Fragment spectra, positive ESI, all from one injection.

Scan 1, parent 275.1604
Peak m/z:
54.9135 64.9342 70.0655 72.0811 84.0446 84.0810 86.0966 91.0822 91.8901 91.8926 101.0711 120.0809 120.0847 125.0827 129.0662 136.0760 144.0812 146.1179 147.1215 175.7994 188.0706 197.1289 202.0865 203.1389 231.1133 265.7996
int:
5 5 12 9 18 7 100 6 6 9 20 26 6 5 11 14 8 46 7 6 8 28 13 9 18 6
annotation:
- - [C4H8N+] [C4H10N+] [C4H6NO+] [C5H10N+] [C5H12N+] - - - [C4H9N2O+] [C8H10N+] - - [C5H9N2O2+] [C8H10NO+] [C10H10N+] [C7H16NO2+] - - - [C10H17N2O2+ loss of C2H6O3] - [C9H19N2O3+ loss of C3H4O2] - -
Annotation?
Likely formula C12H22N2O5 ([M+H]+, ion C12H23N2O5+). Likely class: Carboxylic acids and derivatives. Estimated probability 0.95. Retention time: 134 s.

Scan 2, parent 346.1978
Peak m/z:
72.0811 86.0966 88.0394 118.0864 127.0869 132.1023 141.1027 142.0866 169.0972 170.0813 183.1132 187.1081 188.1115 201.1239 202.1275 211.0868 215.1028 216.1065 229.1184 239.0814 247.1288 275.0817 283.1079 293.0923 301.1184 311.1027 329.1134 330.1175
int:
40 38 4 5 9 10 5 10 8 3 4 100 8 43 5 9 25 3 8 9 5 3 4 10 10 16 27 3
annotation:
[C4H10N+] [C5H12N+] [C3H6NO2+] [C5H12NO2+] [C6H11N2O+] [C6H14NO2+] [C7H13N2O+] [C7H12NO2+] [C8H13N2O2+] - - [C8H15N2O3+] - [C9H17N2O3+] - - [C9H15N2O4+] - [C10H17N2O4+] - [C10H19N2O5+ loss of C5H9NO] - - - - - - -
Identity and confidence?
Likely formula C15H27N3O6 ([M+H]+, ion C15H28N3O6+). Estimated probability 0.95. Retention time: 135 s.
Possible structures for C15H27N3O6 [M+H]+ (probability): Val-Asp-Ile, CCC(C)C(NC(=O)C(CC(=O)O)NC(=O)C(N)C(C)C)C(=O)O (0.09) | Val-Asp-Leu, CC(C)CC(NC(=O)C(CC(=O)O)NC(=O)C(N)C(C)C)C(=O)O (0.07) | none of these (0.84)

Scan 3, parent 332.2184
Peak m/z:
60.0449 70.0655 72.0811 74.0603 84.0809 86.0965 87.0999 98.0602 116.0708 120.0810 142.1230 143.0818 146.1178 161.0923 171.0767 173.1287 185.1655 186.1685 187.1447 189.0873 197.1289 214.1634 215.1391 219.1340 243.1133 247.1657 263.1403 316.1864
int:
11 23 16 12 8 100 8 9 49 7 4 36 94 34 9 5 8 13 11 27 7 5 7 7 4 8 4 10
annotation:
[C2H6NO+] [C4H8N+] [C4H10N+] [C3H8NO+] [C5H10N+] [C5H12N+] - [C5H8NO+] [C5H10NO2+] [C8H10N+] - [C6H11N2O2+] [C7H16NO2+] [C6H13N2O3+] [C7H11N2O3+] [C8H17N2O2+] [C10H21N2O+] - [C9H19N2O2+] [C7H13N2O4+] [C10H17N2O2+] - [C10H19N2O3+] [C9H19N2O4+] - [C11H23N2O4+ loss of C4H7NO] - [C14H26N3O5+ loss of CH4]
Identity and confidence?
Likely formula C15H29N3O5 ([M+H]+, ion C15H30N3O5+). Estimated probability 0.94. Retention time: 136 s.

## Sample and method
Sample origin: Homo sapiens
Acquired on: Q Exactive
Study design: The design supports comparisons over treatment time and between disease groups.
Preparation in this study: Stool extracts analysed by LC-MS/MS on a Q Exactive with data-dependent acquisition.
Sample: material: feces; clinical group: inflammatory bowel disease; time: week 2
Project: Untargeted Metabolomics Samples UCSD
Tags: untargeted metabolomics, LCMS
Repository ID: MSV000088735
